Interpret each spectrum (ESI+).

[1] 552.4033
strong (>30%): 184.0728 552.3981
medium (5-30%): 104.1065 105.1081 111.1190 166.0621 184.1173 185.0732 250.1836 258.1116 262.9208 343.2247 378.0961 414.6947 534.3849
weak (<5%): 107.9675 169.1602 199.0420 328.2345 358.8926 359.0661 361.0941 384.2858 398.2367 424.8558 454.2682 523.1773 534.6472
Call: Fragments: 534.3849 C28H57NO6P+, 184.0728 C5H15NO4P+, 166.0621 C5H13NO3P+, 104.1065 C5H14NO+. [M+H]+ of LPC 20:0, C28H58NO7P (rule-based lipid annotation). The spectrum gives chain length, not branching or attachment site. Elutes at 625 s.

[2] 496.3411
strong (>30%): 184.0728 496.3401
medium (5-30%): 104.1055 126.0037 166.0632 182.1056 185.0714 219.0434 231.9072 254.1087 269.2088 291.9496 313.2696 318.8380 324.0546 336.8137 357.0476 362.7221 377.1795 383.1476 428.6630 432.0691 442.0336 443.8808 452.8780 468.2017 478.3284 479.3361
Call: Fragment formulas: 184.0728 C5H15NO4P+, 104.1055 C5H14NO+. Fragments are those of a lysophosphatidylcholine. Mass fits LPC 16:0, C24H50NO7P, as [M+H]+. The spectrum gives chain length, not branching or attachment site. Elutes at 549 s.

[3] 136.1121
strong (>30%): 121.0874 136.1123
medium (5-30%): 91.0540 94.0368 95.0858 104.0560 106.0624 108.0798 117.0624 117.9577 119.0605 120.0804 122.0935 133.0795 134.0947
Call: Main product ions: 120.0804 C8H10N+, 108.0798 C7H10N+, 95.0858 C7H11+. Ion formula C9H14N+; adduct and structure open. Likely class: Pyridines and derivatives. (p = 1.00). Elutes at 715 s.

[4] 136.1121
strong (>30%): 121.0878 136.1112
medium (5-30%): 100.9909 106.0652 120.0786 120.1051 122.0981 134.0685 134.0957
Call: Main product ions: 120.0786 C8H10N+, 106.0652 C7H8N+. Ion formula C9H14N+; adduct and structure open. Likely class: Pyridines and derivatives. (p = 1.00). Elutes at 619 s.

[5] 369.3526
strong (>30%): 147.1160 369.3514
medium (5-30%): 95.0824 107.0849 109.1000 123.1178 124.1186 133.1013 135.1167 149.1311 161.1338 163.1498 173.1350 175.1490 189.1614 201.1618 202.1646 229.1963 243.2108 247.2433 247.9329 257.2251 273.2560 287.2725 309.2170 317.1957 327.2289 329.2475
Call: Main product ions: 147.1160 C11H15+, 135.1167 C10H15+, 109.1000 C8H13+. Ion formula C27H45+; adduct and structure open. (p = 1.00). Elutes at 711 s.

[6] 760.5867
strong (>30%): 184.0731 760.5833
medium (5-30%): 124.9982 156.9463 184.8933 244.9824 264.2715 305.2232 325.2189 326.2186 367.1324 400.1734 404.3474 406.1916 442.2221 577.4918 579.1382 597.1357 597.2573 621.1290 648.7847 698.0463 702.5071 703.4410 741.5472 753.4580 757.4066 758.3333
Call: Fragments: 702.5071 C38H73NO8P+, 184.0731 C5H15NO4P+. Lipid: PC 34:1 (C42H82NO8P, [M+H]+). Sum composition; the individual chains are not resolved. Elutes at 713 s.

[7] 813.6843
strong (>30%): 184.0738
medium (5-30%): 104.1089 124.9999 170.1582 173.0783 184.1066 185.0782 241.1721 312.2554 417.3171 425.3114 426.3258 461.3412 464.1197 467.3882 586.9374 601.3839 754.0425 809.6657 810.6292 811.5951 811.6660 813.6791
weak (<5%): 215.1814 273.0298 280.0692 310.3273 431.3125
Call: Main product ions: 461.3412 C25H50O5P+, 215.1814 C16H23+, 124.9999 C2H6O4P+. sphingomyelin; SM 42:2;O2; C47H93N2O6P; [M+H]+. Only the total of carbons and double bonds is known. Elutes at 724 s.

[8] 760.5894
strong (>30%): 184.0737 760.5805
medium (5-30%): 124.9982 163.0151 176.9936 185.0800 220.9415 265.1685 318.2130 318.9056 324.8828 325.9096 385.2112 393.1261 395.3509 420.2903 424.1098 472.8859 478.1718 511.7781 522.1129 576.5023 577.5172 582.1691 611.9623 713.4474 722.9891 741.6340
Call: Fragment formulas: 577.5172 C37H69O4+, 395.3509 C25H47O3+, 163.0151 C5H8O4P+, 124.9982 C2H6O4P+. [M+H]+ of PC 34:1, C42H82NO8P (rule-based lipid annotation). Only the total of carbons and double bonds is known. Elutes at 711 s.

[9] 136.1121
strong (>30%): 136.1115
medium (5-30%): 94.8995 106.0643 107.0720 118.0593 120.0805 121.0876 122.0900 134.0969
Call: Fragment formulas: 120.0805 C8H10N+, 106.0643 C7H8N+. Ion formula C9H14N+; adduct and structure open. (p = 0.92). Elutes at 652 s.

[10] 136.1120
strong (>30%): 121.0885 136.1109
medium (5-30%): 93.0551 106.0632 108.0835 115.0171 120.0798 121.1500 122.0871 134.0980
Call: Fragment formulas: 120.0798 C8H10N+, 106.0632 C7H8N+. Ion formula C9H14N+; adduct and structure open. (p = 0.92). Elutes at 714 s.

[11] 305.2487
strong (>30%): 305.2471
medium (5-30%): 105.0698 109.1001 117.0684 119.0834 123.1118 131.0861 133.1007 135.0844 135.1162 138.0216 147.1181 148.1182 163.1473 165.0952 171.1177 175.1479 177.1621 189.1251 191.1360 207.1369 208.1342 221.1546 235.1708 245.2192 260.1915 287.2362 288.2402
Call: Assigned ions: 287.2362 C20H31O+, 221.1546 C14H21O2+. Ion formula C20H33O2+; adduct and structure open. (p = 1.00). Elutes at 708 s.

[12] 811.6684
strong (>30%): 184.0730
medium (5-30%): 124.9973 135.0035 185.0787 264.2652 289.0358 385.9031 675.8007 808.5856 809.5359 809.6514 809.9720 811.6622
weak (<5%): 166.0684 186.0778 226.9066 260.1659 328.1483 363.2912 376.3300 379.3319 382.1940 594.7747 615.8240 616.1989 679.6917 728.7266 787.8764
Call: Fragments: 264.2652 C18H34N+, 260.1659 C16H22NO2+, 184.0730 C5H15NO4P+, 124.9973 C4HN2O3+. Fragments are those of a sphingomyelin. Mass fits SM 42:3;O2, C47H91N2O6P, as [M+H]+. Only the total of carbons and double bonds is known. Elutes at 716 s.

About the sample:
Organism or sample type: Streptococcus sp. C150
Mass spectrometer: maXis
Run details: material: biofilm extract
Data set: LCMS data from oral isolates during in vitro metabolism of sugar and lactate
